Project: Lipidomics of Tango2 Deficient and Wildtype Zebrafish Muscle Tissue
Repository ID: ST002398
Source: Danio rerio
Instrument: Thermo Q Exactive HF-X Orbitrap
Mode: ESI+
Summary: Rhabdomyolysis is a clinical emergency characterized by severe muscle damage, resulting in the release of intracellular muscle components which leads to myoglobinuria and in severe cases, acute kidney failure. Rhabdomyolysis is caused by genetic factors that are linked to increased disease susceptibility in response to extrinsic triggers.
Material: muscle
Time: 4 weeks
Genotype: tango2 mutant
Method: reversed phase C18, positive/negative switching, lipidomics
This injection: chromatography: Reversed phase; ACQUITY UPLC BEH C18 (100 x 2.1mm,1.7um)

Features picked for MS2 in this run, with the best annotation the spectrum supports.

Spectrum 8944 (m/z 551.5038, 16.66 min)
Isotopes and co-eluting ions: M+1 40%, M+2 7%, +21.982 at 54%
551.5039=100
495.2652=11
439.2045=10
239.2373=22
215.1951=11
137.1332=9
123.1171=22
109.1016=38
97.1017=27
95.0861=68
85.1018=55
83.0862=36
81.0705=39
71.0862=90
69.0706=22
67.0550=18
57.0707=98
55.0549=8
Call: Ion formula C35H67O4+; adduct and structure open. (p = 1.00).
Fragment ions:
m/z 55.0549 C4H7+
m/z 57.0707 C4H9+
m/z 67.0550 C5H7+
m/z 69.0706 C5H9+
m/z 71.0862 C5H11+
m/z 81.0705 C6H9+
m/z 83.0862 C6H11+
m/z 85.1018 C6H13+
m/z 95.0861 C7H11+
m/z 97.1017 C7H13+
m/z 109.1016 C8H13+
m/z 123.1171 C9H15+
m/z 137.1332 C10H17+
m/z 239.2373 C16H31O+
m/z 551.5039 C35H67O4+ (precursor)

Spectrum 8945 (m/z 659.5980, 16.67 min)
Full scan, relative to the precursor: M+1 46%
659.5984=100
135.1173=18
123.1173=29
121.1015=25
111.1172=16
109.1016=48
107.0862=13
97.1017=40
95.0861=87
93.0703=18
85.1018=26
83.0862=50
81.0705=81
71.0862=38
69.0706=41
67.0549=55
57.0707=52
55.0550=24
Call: Ion formula C43H79O4+; adduct and structure open. Likely class: Glycerolipids. (p = 0.95).
Fragment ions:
m/z 55.0550 C4H7+
m/z 57.0707 C4H9+
m/z 67.0549 C5H7+
m/z 69.0706 C5H9+
m/z 71.0862 C5H11+
m/z 81.0705 C6H9+
m/z 83.0862 C6H11+
m/z 85.1018 C6H13+
m/z 93.0703 C7H9+
m/z 95.0861 C7H11+
m/z 97.1017 C7H13+
m/z 107.0862 C8H11+
m/z 109.1016 C8H13+
m/z 111.1172 C8H15+
m/z 121.1015 C9H13+
m/z 123.1173 C9H15+
m/z 135.1173 C10H15+
m/z 659.5984 C43H79O4+ (precursor)

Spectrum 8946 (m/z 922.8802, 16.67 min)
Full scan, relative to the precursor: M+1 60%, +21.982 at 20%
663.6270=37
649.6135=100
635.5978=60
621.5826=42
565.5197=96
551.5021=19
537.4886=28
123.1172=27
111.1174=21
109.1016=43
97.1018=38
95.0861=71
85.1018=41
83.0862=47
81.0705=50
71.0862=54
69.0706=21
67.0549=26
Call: triacylglycerol; TG 55:0; C58H112O6; [M+NH4]+.
Fragment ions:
m/z 67.0549 C5H7+
m/z 69.0706 C5H9+
m/z 71.0862 C5H11+
m/z 81.0705 C6H9+
m/z 83.0862 C6H11+
m/z 85.1018 C6H13+
m/z 95.0861 C7H11+
m/z 97.1018 C7H13+
m/z 109.1016 C8H13+
m/z 111.1174 C8H15+
m/z 123.1172 C9H15+
m/z 537.4886 C34H65O4+
m/z 565.5197 C36H69O4+
m/z 621.5826 C40H77O4+
m/z 635.5978 C41H79O4+
m/z 649.6135 C42H81O4+

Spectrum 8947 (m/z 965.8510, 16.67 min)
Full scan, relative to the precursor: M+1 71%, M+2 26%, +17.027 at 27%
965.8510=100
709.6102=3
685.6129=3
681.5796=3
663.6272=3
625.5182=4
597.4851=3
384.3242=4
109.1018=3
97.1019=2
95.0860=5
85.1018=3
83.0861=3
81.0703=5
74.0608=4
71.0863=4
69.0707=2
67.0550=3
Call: Best ion formula, uncertain: C61H114NaO6+.
Fragment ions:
m/z 67.0550 C5H7+
m/z 69.0707 C5H9+
m/z 71.0863 C5H11+
m/z 81.0703 C6H9+
m/z 83.0861 C6H11+
m/z 85.1018 C6H13+
m/z 95.0860 C7H11+
m/z 97.1019 C7H13+
m/z 109.1018 C8H13+
m/z 625.5182 C39H70NaO4+
m/z 663.6272 C41H84NaO4+
m/z 685.6129 C43H82NaO4+
m/z 965.8510 C61H114NaO6+ (precursor)

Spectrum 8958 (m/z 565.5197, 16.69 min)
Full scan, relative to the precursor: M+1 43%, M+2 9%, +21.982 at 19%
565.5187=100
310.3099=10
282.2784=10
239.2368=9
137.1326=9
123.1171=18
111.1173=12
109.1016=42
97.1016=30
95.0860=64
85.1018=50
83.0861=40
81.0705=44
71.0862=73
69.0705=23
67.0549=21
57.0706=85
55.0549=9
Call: Ion formula C36H69O4+; adduct and structure open. (p = 0.93).
Fragment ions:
m/z 55.0549 C4H7+
m/z 57.0706 C4H9+
m/z 67.0549 C5H7+
m/z 69.0705 C5H9+
m/z 71.0862 C5H11+
m/z 81.0705 C6H9+
m/z 83.0861 C6H11+
m/z 85.1018 C6H13+
m/z 95.0860 C7H11+
m/z 97.1016 C7H13+
m/z 109.1016 C8H13+
m/z 111.1173 C8H15+
m/z 123.1171 C9H15+
m/z 137.1326 C10H17+
m/z 565.5187 C36H69O4+ (precursor)

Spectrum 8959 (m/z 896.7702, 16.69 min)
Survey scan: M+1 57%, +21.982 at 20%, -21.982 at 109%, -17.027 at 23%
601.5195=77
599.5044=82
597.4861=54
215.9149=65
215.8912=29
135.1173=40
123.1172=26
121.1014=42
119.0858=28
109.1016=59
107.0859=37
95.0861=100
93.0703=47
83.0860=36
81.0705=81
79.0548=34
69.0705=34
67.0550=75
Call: Lipid: TG 54:6 (C57H98O6, [M+NH4]+). Only the total of carbons and double bonds is known.
Fragment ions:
m/z 67.0550 C5H7+
m/z 69.0705 C5H9+
m/z 79.0548 C6H7+
m/z 81.0705 C6H9+
m/z 83.0860 C6H11+
m/z 93.0703 C7H9+
m/z 95.0861 C7H11+
m/z 107.0859 C8H11+
m/z 109.1016 C8H13+
m/z 119.0858 C9H11+
m/z 121.1014 C9H13+
m/z 123.1172 C9H15+
m/z 135.1173 C10H15+
m/z 599.5044 C39H67O4+
m/z 601.5195 C39H69O4+

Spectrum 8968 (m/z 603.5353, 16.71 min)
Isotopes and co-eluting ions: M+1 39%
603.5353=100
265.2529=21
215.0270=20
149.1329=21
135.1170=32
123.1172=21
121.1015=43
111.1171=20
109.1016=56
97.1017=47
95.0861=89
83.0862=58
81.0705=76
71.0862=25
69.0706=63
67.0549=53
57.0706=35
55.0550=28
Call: Ion formula C39H71O4+; adduct and structure open. Likely class: Glycerolipids. (p = 1.00).
Fragment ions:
m/z 55.0550 C4H7+
m/z 57.0706 C4H9+
m/z 67.0549 C5H7+
m/z 69.0706 C5H9+
m/z 71.0862 C5H11+
m/z 81.0705 C6H9+
m/z 83.0862 C6H11+
m/z 95.0861 C7H11+
m/z 97.1017 C7H13+
m/z 109.1016 C8H13+
m/z 111.1171 C8H15+
m/z 121.1015 C9H13+
m/z 123.1172 C9H15+
m/z 135.1170 C10H15+
m/z 149.1329 C11H17+
m/z 265.2529 C18H33O+
m/z 603.5353 C39H71O4+ (precursor)

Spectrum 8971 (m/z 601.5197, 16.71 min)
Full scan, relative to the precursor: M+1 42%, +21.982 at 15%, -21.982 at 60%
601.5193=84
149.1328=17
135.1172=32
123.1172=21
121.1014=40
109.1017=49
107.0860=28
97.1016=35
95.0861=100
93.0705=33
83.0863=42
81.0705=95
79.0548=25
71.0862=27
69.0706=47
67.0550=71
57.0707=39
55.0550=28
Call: Ion formula C39H69O4+; adduct and structure open. Likely class: Glycerolipids. (p = 0.99).
Fragment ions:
m/z 55.0550 C4H7+
m/z 57.0707 C4H9+
m/z 67.0550 C5H7+
m/z 69.0706 C5H9+
m/z 71.0862 C5H11+
m/z 79.0548 C6H7+
m/z 81.0705 C6H9+
m/z 83.0863 C6H11+
m/z 93.0705 C7H9+
m/z 95.0861 C7H11+
m/z 97.1016 C7H13+
m/z 107.0860 C8H11+
m/z 109.1017 C8H13+
m/z 121.1014 C9H13+
m/z 123.1172 C9H15+
m/z 135.1172 C10H15+
m/z 149.1328 C11H17+
m/z 601.5193 C39H69O4+ (precursor)

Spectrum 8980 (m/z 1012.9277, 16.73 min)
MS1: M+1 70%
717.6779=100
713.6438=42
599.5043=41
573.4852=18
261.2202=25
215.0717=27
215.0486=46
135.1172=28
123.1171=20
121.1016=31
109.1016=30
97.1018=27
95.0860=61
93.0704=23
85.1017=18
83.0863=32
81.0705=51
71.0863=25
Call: [M+NH4]+ of TG 62:4, C65H118O6 (rule-based lipid annotation). Only the total of carbons and double bonds is known.
Fragment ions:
m/z 71.0863 C5H11+
m/z 81.0705 C6H9+
m/z 83.0863 C6H11+
m/z 85.1017 C6H13+
m/z 93.0704 C7H9+
m/z 95.0860 C7H11+
m/z 97.1018 C7H13+
m/z 109.1016 C8H13+
m/z 121.1016 C9H13+
m/z 123.1171 C9H15+
m/z 135.1172 C10H15+
m/z 215.0717 C13H11O3+
m/z 599.5043 C39H67O4+
m/z 717.6779 C47H89O4+

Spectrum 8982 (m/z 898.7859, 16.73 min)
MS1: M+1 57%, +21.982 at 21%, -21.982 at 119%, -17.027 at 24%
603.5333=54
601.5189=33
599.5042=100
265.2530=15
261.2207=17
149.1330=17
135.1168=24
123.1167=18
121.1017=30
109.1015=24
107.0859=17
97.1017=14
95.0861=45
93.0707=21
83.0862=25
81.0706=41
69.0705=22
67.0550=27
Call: triacylglycerol; TG 54:5; C57H100O6; [M+NH4]+.
Fragment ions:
m/z 67.0550 C5H7+
m/z 69.0705 C5H9+
m/z 81.0706 C6H9+
m/z 83.0862 C6H11+
m/z 93.0707 C7H9+
m/z 95.0861 C7H11+
m/z 97.1017 C7H13+
m/z 107.0859 C8H11+
m/z 109.1015 C8H13+
m/z 121.1017 C9H13+
m/z 123.1167 C9H15+
m/z 135.1168 C10H15+
m/z 149.1330 C11H17+
m/z 265.2530 C18H33O+
m/z 599.5042 C39H67O4+

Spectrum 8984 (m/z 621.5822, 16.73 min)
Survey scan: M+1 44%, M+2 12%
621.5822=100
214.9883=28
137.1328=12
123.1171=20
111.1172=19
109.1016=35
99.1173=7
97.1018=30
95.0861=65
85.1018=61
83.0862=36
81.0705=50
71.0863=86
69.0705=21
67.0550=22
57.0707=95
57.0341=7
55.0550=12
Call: Ion formula C40H77O4+; adduct and structure open. (p = 1.00).
Fragment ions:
m/z 55.0550 C4H7+
m/z 57.0341 C3H5O+
m/z 57.0707 C4H9+
m/z 67.0550 C5H7+
m/z 69.0705 C5H9+
m/z 71.0863 C5H11+
m/z 81.0705 C6H9+
m/z 83.0862 C6H11+
m/z 85.1018 C6H13+
m/z 95.0861 C7H11+
m/z 97.1018 C7H13+
m/z 99.1173 C7H15+
m/z 109.1016 C8H13+
m/z 111.1172 C8H15+
m/z 123.1171 C9H15+
m/z 137.1328 C10H17+
m/z 621.5822 C40H77O4+ (precursor)

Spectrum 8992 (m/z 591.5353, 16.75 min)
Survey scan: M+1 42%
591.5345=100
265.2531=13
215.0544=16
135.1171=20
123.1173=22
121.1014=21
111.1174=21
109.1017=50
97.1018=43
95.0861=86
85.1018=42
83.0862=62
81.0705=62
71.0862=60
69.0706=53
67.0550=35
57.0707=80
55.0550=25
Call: Ion formula C38H71O4+; adduct and structure open. (p = 1.00).
Fragment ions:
m/z 55.0550 C4H7+
m/z 57.0707 C4H9+
m/z 67.0550 C5H7+
m/z 69.0706 C5H9+
m/z 71.0862 C5H11+
m/z 81.0705 C6H9+
m/z 83.0862 C6H11+
m/z 85.1018 C6H13+
m/z 95.0861 C7H11+
m/z 97.1018 C7H13+
m/z 109.1017 C8H13+
m/z 111.1174 C8H15+
m/z 121.1014 C9H13+
m/z 123.1173 C9H15+
m/z 135.1171 C10H15+
m/z 265.2531 C18H33O+
m/z 591.5345 C38H71O4+ (precursor)

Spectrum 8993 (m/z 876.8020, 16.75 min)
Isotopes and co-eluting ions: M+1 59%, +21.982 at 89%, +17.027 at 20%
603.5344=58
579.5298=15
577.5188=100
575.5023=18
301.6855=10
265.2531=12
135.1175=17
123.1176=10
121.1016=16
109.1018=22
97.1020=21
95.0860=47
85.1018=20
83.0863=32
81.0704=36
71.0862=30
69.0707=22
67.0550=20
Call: Level 3: TG 52:2 | C55H102O6 | [M+NH4]+.
Fragment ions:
m/z 67.0550 C5H7+
m/z 69.0707 C5H9+
m/z 71.0862 C5H11+
m/z 81.0704 C6H9+
m/z 83.0863 C6H11+
m/z 85.1018 C6H13+
m/z 95.0860 C7H11+
m/z 97.1020 C7H13+
m/z 109.1018 C8H13+
m/z 121.1016 C9H13+
m/z 123.1176 C9H15+
m/z 135.1175 C10H15+
m/z 265.2531 C18H33O+

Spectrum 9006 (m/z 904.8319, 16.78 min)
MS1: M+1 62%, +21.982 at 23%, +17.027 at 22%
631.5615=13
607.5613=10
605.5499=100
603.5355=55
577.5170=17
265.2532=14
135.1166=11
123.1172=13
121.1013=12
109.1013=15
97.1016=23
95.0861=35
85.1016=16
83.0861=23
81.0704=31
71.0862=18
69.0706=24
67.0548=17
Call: Level 3: TG 54:2 | C57H106O6 | [M+NH4]+.
Fragment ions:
m/z 67.0548 C5H7+
m/z 69.0706 C5H9+
m/z 71.0862 C5H11+
m/z 81.0704 C6H9+
m/z 83.0861 C6H11+
m/z 85.1016 C6H13+
m/z 95.0861 C7H11+
m/z 97.1016 C7H13+
m/z 109.1013 C8H13+
m/z 121.1013 C9H13+
m/z 123.1172 C9H15+
m/z 135.1166 C10H15+
m/z 265.2532 C18H33O+
m/z 603.5355 C39H71O4+

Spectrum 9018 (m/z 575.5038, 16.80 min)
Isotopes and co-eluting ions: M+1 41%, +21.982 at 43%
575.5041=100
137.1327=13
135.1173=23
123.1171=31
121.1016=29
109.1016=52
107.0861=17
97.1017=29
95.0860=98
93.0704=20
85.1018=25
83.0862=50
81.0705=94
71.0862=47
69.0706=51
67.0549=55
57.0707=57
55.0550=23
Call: Ion formula C37H67O4+; adduct and structure open. (p = 1.00).
Fragment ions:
m/z 55.0550 C4H7+
m/z 57.0707 C4H9+
m/z 67.0549 C5H7+
m/z 69.0706 C5H9+
m/z 71.0862 C5H11+
m/z 81.0705 C6H9+
m/z 83.0862 C6H11+
m/z 85.1018 C6H13+
m/z 93.0704 C7H9+
m/z 95.0860 C7H11+
m/z 97.1017 C7H13+
m/z 107.0861 C8H11+
m/z 109.1016 C8H13+
m/z 121.1016 C9H13+
m/z 123.1171 C9H15+
m/z 135.1173 C10H15+
m/z 137.1327 C10H17+
m/z 575.5041 C37H67O4+ (precursor)

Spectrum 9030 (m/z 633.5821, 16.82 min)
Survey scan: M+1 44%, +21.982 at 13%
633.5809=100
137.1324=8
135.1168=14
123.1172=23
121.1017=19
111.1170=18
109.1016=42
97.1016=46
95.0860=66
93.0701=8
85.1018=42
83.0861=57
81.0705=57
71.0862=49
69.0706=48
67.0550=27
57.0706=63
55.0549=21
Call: Ion formula C41H77O4+; adduct and structure open. Likely class: Glycerolipids. (p = 0.93).
Fragment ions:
m/z 55.0549 C4H7+
m/z 57.0706 C4H9+
m/z 67.0550 C5H7+
m/z 69.0706 C5H9+
m/z 71.0862 C5H11+
m/z 81.0705 C6H9+
m/z 83.0861 C6H11+
m/z 85.1018 C6H13+
m/z 93.0701 C7H9+
m/z 95.0860 C7H11+
m/z 97.1016 C7H13+
m/z 109.1016 C8H13+
m/z 111.1170 C8H15+
m/z 121.1017 C9H13+
m/z 123.1172 C9H15+
m/z 135.1168 C10H15+
m/z 137.1324 C10H17+
m/z 633.5809 C41H77O4+ (precursor)

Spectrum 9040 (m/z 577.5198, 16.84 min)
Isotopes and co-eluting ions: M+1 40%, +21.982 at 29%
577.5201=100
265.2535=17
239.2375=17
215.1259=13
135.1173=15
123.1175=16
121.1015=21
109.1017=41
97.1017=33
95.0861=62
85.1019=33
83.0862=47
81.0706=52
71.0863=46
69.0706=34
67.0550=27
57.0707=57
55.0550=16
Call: Ion formula C37H69O4+; adduct and structure open. (p = 1.00).
Fragment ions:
m/z 55.0550 C4H7+
m/z 57.0707 C4H9+
m/z 67.0550 C5H7+
m/z 69.0706 C5H9+
m/z 71.0863 C5H11+
m/z 81.0706 C6H9+
m/z 83.0862 C6H11+
m/z 85.1019 C6H13+
m/z 95.0861 C7H11+
m/z 97.1017 C7H13+
m/z 109.1017 C8H13+
m/z 121.1015 C9H13+
m/z 123.1175 C9H15+
m/z 135.1173 C10H15+
m/z 239.2375 C16H31O+
m/z 265.2535 C18H33O+
m/z 577.5201 C37H69O4+ (precursor)

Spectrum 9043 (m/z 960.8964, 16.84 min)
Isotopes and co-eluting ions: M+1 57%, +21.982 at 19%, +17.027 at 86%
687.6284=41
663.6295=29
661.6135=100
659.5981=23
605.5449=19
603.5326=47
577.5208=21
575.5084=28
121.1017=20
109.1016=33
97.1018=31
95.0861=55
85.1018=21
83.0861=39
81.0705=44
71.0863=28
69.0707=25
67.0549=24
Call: Ion formula C61H118NO6+; adduct and structure open. Likely class: Glycerolipids. (p = 1.00).
Fragment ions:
m/z 67.0549 C5H7+
m/z 69.0707 C5H9+
m/z 71.0863 C5H11+
m/z 81.0705 C6H9+
m/z 83.0861 C6H11+
m/z 85.1018 C6H13+
m/z 95.0861 C7H11+
m/z 97.1018 C7H13+
m/z 109.1016 C8H13+
m/z 121.1017 C9H13+
m/z 577.5208 C37H69O4+
m/z 659.5981 C43H79O4+
m/z 661.6135 C43H81O4+
m/z 663.6295 C43H83O4+

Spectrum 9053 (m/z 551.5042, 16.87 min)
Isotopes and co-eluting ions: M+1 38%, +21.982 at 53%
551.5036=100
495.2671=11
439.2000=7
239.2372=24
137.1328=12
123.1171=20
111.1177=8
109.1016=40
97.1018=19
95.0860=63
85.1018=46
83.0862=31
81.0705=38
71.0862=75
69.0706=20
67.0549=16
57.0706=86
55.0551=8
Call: Ion formula C35H67O4+; adduct and structure open. Likely class: Glycerolipids. (p = 1.00).
Fragment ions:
m/z 55.0551 C4H7+
m/z 57.0706 C4H9+
m/z 67.0549 C5H7+
m/z 69.0706 C5H9+
m/z 71.0862 C5H11+
m/z 81.0705 C6H9+
m/z 83.0862 C6H11+
m/z 85.1018 C6H13+
m/z 95.0860 C7H11+
m/z 97.1018 C7H13+
m/z 109.1016 C8H13+
m/z 111.1177 C8H15+
m/z 123.1171 C9H15+
m/z 137.1328 C10H17+
m/z 239.2372 C16H31O+
m/z 551.5036 C35H67O4+ (precursor)

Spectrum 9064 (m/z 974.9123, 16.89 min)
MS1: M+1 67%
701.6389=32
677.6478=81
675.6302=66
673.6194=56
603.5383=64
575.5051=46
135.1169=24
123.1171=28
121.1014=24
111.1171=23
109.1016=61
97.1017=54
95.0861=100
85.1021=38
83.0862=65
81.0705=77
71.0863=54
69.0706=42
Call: [M+NH4]+ of TG 59:2, C62H116O6 (rule-based lipid annotation).
Fragment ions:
m/z 69.0706 C5H9+
m/z 71.0863 C5H11+
m/z 81.0705 C6H9+
m/z 83.0862 C6H11+
m/z 85.1021 C6H13+
m/z 95.0861 C7H11+
m/z 97.1017 C7H13+
m/z 109.1016 C8H13+
m/z 111.1171 C8H15+
m/z 121.1014 C9H13+
m/z 123.1171 C9H15+
m/z 135.1169 C10H15+
m/z 575.5051 C37H67O4+
m/z 603.5383 C39H71O4+
m/z 675.6302 C44H83O4+
m/z 677.6478 C44H85O4+

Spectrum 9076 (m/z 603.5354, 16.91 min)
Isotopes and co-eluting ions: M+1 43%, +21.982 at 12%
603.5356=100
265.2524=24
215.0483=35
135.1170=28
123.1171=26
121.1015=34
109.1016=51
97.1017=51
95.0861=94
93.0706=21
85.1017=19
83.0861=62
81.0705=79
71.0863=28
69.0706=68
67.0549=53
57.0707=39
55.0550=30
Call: C39H71O4+; most likely C39H72O5 as [M+H-H2O]+. No structure assigned. Likely class: Glycerolipids. (p = 0.94).
Fragment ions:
m/z 55.0550 C4H7+
m/z 57.0707 C4H9+
m/z 67.0549 C5H7+
m/z 69.0706 C5H9+
m/z 71.0863 C5H11+
m/z 81.0705 C6H9+
m/z 83.0861 C6H11+
m/z 85.1017 C6H13+
m/z 93.0706 C7H9+
m/z 95.0861 C7H11+
m/z 97.1017 C7H13+
m/z 109.1016 C8H13+
m/z 121.1015 C9H13+
m/z 123.1171 C9H15+
m/z 135.1170 C10H15+
m/z 603.5356 C39H71O4+ (precursor)

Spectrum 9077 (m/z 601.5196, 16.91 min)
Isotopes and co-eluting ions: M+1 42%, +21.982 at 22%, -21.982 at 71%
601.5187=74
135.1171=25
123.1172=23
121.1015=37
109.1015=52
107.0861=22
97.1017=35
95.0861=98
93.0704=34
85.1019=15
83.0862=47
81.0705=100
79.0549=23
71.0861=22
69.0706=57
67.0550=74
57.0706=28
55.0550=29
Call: Ion formula C39H69O4+; adduct and structure open. (p = 0.99).
Fragment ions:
m/z 55.0550 C4H7+
m/z 57.0706 C4H9+
m/z 67.0550 C5H7+
m/z 69.0706 C5H9+
m/z 71.0861 C5H11+
m/z 79.0549 C6H7+
m/z 81.0705 C6H9+
m/z 83.0862 C6H11+
m/z 85.1019 C6H13+
m/z 93.0704 C7H9+
m/z 95.0861 C7H11+
m/z 97.1017 C7H13+
m/z 107.0861 C8H11+
m/z 109.1015 C8H13+
m/z 121.1015 C9H13+
m/z 123.1172 C9H15+
m/z 135.1171 C10H15+
m/z 601.5187 C39H69O4+ (precursor)

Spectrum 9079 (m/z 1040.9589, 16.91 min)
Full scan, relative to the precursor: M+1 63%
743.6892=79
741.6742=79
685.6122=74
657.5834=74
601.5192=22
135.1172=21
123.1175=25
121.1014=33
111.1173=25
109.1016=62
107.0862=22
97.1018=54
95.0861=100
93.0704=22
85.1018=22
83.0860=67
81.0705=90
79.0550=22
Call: Best ion formula, uncertain: C67H126NO6+.
Fragment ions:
m/z 79.0550 C6H7+
m/z 81.0705 C6H9+
m/z 83.0860 C6H11+
m/z 85.1018 C6H13+
m/z 93.0704 C7H9+
m/z 95.0861 C7H11+
m/z 97.1018 C7H13+
m/z 107.0862 C8H11+
m/z 109.1016 C8H13+
m/z 111.1173 C8H15+
m/z 121.1014 C9H13+
m/z 123.1175 C9H15+
m/z 135.1172 C10H15+
m/z 657.5834 C43H77O4+

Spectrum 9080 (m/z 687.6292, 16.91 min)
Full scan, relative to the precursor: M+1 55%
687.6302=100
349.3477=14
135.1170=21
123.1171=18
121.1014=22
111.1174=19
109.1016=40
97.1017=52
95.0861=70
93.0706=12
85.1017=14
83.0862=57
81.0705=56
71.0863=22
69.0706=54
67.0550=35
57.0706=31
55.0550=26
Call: Ion formula C45H83O4+; adduct and structure open. (p = 0.93).
Fragment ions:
m/z 55.0550 C4H7+
m/z 57.0706 C4H9+
m/z 67.0550 C5H7+
m/z 69.0706 C5H9+
m/z 71.0863 C5H11+
m/z 81.0705 C6H9+
m/z 83.0862 C6H11+
m/z 85.1017 C6H13+
m/z 93.0706 C7H9+
m/z 95.0861 C7H11+
m/z 97.1017 C7H13+
m/z 109.1016 C8H13+
m/z 111.1174 C8H15+
m/z 121.1014 C9H13+
m/z 123.1171 C9H15+
m/z 135.1170 C10H15+
m/z 349.3477 C24H45O+
m/z 687.6302 C45H83O4+ (precursor)

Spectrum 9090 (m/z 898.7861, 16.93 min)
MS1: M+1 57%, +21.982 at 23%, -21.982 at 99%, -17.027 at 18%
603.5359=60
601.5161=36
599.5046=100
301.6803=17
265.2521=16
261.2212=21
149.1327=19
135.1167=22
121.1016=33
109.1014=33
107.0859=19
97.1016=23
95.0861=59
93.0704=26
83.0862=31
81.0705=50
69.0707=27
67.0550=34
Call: triacylglycerol; TG 54:5; C57H100O6; [M+NH4]+.
Fragment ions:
m/z 67.0550 C5H7+
m/z 69.0707 C5H9+
m/z 81.0705 C6H9+
m/z 83.0862 C6H11+
m/z 93.0704 C7H9+
m/z 95.0861 C7H11+
m/z 97.1016 C7H13+
m/z 107.0859 C8H11+
m/z 109.1014 C8H13+
m/z 121.1016 C9H13+
m/z 135.1167 C10H15+
m/z 149.1327 C11H17+
m/z 599.5046 C39H67O4+
m/z 603.5359 C39H71O4+

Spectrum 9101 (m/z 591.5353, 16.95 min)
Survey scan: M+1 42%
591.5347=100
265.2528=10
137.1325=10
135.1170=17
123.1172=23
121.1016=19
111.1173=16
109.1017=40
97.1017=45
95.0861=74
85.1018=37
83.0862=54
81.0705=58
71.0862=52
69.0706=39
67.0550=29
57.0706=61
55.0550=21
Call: Ion formula C38H71O4+; adduct and structure open. (p = 1.00).
Fragment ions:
m/z 55.0550 C4H7+
m/z 57.0706 C4H9+
m/z 67.0550 C5H7+
m/z 69.0706 C5H9+
m/z 71.0862 C5H11+
m/z 81.0705 C6H9+
m/z 83.0862 C6H11+
m/z 85.1018 C6H13+
m/z 95.0861 C7H11+
m/z 97.1017 C7H13+
m/z 109.1017 C8H13+
m/z 111.1173 C8H15+
m/z 121.1016 C9H13+
m/z 123.1172 C9H15+
m/z 135.1170 C10H15+
m/z 137.1325 C10H17+
m/z 265.2528 C18H33O+
m/z 591.5347 C38H71O4+ (precursor)

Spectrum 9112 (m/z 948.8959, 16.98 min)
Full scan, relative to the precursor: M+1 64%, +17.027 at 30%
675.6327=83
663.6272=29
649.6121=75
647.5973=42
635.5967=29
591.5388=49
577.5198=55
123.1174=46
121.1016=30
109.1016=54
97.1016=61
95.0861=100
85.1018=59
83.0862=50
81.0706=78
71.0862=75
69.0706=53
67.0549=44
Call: Ion formula C60H118NO6+; adduct and structure open. (p = 0.94).
Fragment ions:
m/z 67.0549 C5H7+
m/z 69.0706 C5H9+
m/z 71.0862 C5H11+
m/z 81.0706 C6H9+
m/z 83.0862 C6H11+
m/z 85.1018 C6H13+
m/z 95.0861 C7H11+
m/z 97.1016 C7H13+
m/z 109.1016 C8H13+
m/z 121.1016 C9H13+
m/z 123.1174 C9H15+
m/z 577.5198 C37H69O4+
m/z 591.5388 C38H71O4+
m/z 675.6327 C44H83O4+

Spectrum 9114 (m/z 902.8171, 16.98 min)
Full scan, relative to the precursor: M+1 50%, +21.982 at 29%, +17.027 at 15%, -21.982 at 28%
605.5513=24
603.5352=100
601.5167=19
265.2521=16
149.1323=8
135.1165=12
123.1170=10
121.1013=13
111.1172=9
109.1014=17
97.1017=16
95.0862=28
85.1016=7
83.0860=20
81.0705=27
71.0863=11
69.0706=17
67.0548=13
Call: Level 3: TG 54:3 | C57H104O6 | [M+NH4]+.
Fragment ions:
m/z 67.0548 C5H7+
m/z 69.0706 C5H9+
m/z 71.0863 C5H11+
m/z 81.0705 C6H9+
m/z 83.0860 C6H11+
m/z 85.1016 C6H13+
m/z 95.0862 C7H11+
m/z 97.1017 C7H13+
m/z 109.1014 C8H13+
m/z 111.1172 C8H15+
m/z 121.1013 C9H13+
m/z 123.1170 C9H15+
m/z 135.1165 C10H15+
m/z 149.1323 C11H17+
m/z 603.5352 C39H71O4+
m/z 605.5513 C39H73O4+

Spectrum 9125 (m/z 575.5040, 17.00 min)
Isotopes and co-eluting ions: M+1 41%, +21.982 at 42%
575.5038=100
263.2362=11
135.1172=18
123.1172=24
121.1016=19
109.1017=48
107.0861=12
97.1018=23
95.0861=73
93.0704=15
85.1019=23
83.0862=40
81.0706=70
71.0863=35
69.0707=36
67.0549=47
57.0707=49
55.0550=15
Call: Ion formula C37H67O4+; adduct and structure open. (p = 1.00).
Fragment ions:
m/z 55.0550 C4H7+
m/z 57.0707 C4H9+
m/z 67.0549 C5H7+
m/z 69.0707 C5H9+
m/z 71.0863 C5H11+
m/z 81.0706 C6H9+
m/z 83.0862 C6H11+
m/z 85.1019 C6H13+
m/z 93.0704 C7H9+
m/z 95.0861 C7H11+
m/z 97.1018 C7H13+
m/z 107.0861 C8H11+
m/z 109.1017 C8H13+
m/z 121.1016 C9H13+
m/z 123.1172 C9H15+
m/z 135.1172 C10H15+
m/z 575.5038 C37H67O4+ (precursor)
